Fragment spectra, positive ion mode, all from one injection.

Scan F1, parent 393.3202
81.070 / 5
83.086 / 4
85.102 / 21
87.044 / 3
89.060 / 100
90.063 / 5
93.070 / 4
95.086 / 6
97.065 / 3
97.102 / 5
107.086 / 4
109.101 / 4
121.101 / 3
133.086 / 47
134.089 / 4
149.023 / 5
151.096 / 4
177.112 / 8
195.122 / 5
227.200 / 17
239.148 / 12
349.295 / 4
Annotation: Ion C21H45O6+, likely [M+H]+ of C21H44O6; structure open. RT 5.4 min.
Structure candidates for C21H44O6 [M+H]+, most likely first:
2-[2-[2-[2-(2-undecoxyethoxy)ethoxy]ethoxy]ethoxy]ethanol, CCCCCCCCCCCOCCOCCOCCOCCOCCO: 51%
CCCCCCCCC(C)COCCOCCOCCOCCOCCO: 4%
CCCCCCCC(C)CCOCCOCCOCCOCCOCCO: 3%
CCCCCCC(C)CCCOCCOCCOCCOCCOCCO: 3%
none of these: 39%
Assigned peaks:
81.070 C6H9+
85.102 C6H13+
95.086 C7H11+
97.102 C7H13+
195.122 C8H19O5+ (loss of C13H26O)
239.148 C10H23O6+ (loss of C11H22)

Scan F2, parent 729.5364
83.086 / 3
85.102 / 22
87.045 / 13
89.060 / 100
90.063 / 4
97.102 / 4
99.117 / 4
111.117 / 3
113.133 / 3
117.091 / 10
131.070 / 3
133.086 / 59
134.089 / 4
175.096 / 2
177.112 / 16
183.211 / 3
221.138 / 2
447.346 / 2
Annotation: The ion is C37H77O13+. RT 5.5 min.
Assigned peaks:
85.102 C6H13+
87.045 C4H7O2+
89.060 C4H9O2+
117.091 C6H13O2+
133.086 C6H13O3+
177.112 C8H17O4+

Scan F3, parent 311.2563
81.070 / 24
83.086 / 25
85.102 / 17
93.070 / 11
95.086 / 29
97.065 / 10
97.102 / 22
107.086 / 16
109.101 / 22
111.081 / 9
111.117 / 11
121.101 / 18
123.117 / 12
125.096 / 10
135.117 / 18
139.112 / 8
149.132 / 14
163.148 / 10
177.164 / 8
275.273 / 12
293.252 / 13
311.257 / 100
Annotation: The ion is C19H35O3+. RT 5.6 min.
Assigned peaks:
81.070 C6H9+
83.086 C6H11+
85.102 C6H13+
93.070 C7H9+
95.086 C7H11+
97.065 C6H9O+
97.102 C7H13+
107.086 C8H11+
109.101 C8H13+
111.081 C7H11O+
111.117 C8H15+
123.117 C9H15+ (loss of C10H20O3)
135.117 C10H15+ (loss of C9H20O3)
139.112 C9H15O+ (loss of C10H20O2)
149.132 C11H17+ (loss of C8H18O3)
163.148 C12H19+ (loss of C7H16O3)
177.164 C13H21+ (loss of C6H14O3)
311.257 C19H35O3+ (precursor)

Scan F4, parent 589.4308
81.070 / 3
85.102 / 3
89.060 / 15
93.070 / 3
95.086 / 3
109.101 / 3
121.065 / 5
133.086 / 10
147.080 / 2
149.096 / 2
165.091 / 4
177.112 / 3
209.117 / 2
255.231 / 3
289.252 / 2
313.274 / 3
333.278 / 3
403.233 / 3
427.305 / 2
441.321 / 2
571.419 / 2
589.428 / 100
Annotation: Formula C32H60O9 ([M+H]+), rings plus double bonds: 3. No structure assigned. RT 5.7 min.
Assigned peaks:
81.070 C6H9+
85.102 C6H13+
93.070 C7H9+
95.086 C7H11+
109.101 C8H13+
121.065 C8H9O+
147.080 C10H11O+
165.091 C10H13O2+
209.117 C12H17O3+
255.231 C16H31O2+
289.252 C20H33O+
313.274 C19H37O3+
403.233 C20H35O8+ (loss of C12H26O)
427.305 C24H43O6+ (loss of C8H18O3)
441.321 C25H45O6+ (loss of C7H16O3)
571.419 C32H59O8+ (loss of H2O)
589.428 C32H61O9+ (precursor)

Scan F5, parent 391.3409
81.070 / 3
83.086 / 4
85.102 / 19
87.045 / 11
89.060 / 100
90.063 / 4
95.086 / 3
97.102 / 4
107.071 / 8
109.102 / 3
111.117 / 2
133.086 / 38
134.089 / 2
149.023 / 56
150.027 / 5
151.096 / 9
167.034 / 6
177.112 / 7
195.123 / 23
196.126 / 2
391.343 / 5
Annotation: The ion is C22H47O5+. Likely class: Organooxygen compounds. RT 5.8 min.
Assigned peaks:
85.102 C6H13+
87.045 C4H7O2+
107.071 C4H11O3+
151.096 C6H15O4+
195.123 C8H19O5+ (loss of C14H28)
391.343 C22H47O5+ (precursor)

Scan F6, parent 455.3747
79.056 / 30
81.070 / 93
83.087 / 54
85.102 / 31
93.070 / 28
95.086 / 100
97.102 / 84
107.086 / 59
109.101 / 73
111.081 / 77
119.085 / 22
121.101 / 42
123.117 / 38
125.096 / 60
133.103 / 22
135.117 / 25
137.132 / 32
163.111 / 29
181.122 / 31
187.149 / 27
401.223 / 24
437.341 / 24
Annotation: Ion formula probably C27H51O5+. This ion alone may not settle the call. RT 5.9 min.
Assigned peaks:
81.070 C6H9+
85.102 C6H13+
93.070 C7H9+
95.086 C7H11+
97.102 C7H13+
107.086 C8H11+
109.101 C8H13+
111.081 C7H11O+
119.085 C9H11+
123.117 C9H15+
135.117 C10H15+
137.132 C10H17+
163.111 C11H15O+
181.122 C11H17O2+
187.149 C14H19+

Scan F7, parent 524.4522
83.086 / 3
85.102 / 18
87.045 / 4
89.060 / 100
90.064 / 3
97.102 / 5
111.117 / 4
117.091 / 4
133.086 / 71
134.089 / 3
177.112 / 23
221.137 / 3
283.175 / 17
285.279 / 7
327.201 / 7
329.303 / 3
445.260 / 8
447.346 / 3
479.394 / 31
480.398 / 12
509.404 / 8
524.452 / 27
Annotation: Ion C28H62NO7+, likely [M+NH4]+ of C28H58O7; structure open. RT 6.0 min.
Structure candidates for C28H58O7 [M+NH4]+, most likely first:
CCCCCCCCCCCCCCCCOCCOCCOCCOCCOCCOCCO: 44%
none of these: 56%
Assigned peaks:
85.102 C6H13+
87.045 C4H7O2+
97.102 C7H13+
117.091 C6H13O2+
283.175 C12H27O7+
285.279 C18H37O2+
479.394 C26H55O7+ (loss of C2H7N)
524.452 C28H62NO7+ (precursor)

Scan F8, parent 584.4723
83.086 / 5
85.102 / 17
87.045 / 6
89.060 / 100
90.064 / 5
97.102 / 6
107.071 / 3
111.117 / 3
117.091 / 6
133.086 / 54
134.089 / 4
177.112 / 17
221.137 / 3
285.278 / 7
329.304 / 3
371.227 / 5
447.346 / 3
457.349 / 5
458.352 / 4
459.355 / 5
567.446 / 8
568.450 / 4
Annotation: The ion is C30H66NO9+. RT 6.0 min.
Assigned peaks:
83.086 C6H11+
85.102 C6H13+
87.045 C4H7O2+
89.060 C4H9O2+
97.102 C7H13+
117.091 C6H13O2+
133.086 C6H13O3+
177.112 C8H17O4+
285.278 C18H37O2+
371.227 C16H35O9+
567.446 C30H63O9+ (loss of NH3)

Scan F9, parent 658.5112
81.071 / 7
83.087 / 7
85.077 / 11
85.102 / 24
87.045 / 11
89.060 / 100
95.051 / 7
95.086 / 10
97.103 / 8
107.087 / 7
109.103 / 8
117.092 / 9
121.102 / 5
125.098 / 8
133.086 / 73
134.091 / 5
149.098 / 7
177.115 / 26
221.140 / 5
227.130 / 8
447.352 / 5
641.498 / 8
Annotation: The ion is C33H72NO11+. Likely class: Organooxygen compounds. RT 6.2 min.
Assigned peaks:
85.102 C6H13+
89.060 C4H9O2+
95.086 C7H11+
133.086 C6H13O3+
177.115 C11H15NO+•

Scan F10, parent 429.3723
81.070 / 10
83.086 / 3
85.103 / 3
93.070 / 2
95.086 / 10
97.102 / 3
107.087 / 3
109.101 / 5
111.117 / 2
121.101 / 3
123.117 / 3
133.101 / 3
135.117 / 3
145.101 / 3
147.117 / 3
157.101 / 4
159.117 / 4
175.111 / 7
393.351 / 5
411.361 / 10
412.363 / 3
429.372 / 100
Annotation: Ion C29H49O2+, likely [M+H]+ of C29H48O2; structure open. RT 6.4 min.
Structure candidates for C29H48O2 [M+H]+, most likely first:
CCC(CCC(C)C1CCC2C3C(=O)C=C4CC(O)CCC4(C)C3CCC12C)C(C)C: 46%
Stigmastane-3,6-dione, CCC(CCC(C)C1CCC2C3CC(=O)C4CC(=O)CCC4(C)C3CCC12C)C(C)C: 8%
CCC(CCC(C)C1CCC2C3C(C=O)=C4CC(O)CCC4(C)C3CCC12C)C(C)C: 4%
CCC(CCC(C)C1CCC2C3C(=O)C(=O)C4CCCCC4(C)C3CCC12C)C(C)C: 3%
none of these: 39%
Assigned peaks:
81.070 C6H9+
83.086 C6H11+
93.070 C7H9+
95.086 C7H11+
97.102 C7H13+
109.101 C8H13+
111.117 C8H15+
123.117 C9H15+
133.101 C10H13+
135.117 C10H15+
145.101 C11H13+
147.117 C11H15+
157.101 C12H13+
159.117 C12H15+
175.111 C12H15O+
393.351 C29H45+ (loss of 2 H2O)
411.361 C29H47O+ (loss of H2O)
429.372 C29H49O2+ (precursor)

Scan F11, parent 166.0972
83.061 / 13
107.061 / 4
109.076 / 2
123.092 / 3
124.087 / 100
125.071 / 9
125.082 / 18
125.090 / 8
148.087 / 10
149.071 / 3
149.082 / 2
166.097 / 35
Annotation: The ion is C8H12N3O+. RT 7.7 min.
Assigned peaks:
83.061 C4H7N2+ (loss of C4H5NO)
107.061 C6H7N2+ (loss of C2H5NO)
124.087 C6H10N3+ (loss of C2H2O)
125.071 C6H9N2O+ (loss of C2H3N)
148.087 C8H10N3+ (loss of H2O)
166.097 C8H12N3O+ (precursor)

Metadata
Source given for the study: drinking fountain
MS platform: Q Exactive
Preparation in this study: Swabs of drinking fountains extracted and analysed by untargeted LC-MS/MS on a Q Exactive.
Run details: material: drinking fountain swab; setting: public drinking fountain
Study: Wide MS Course Human Habitat Group 5
Keywords: Metabolomics, Meta-metabolimcs
Repository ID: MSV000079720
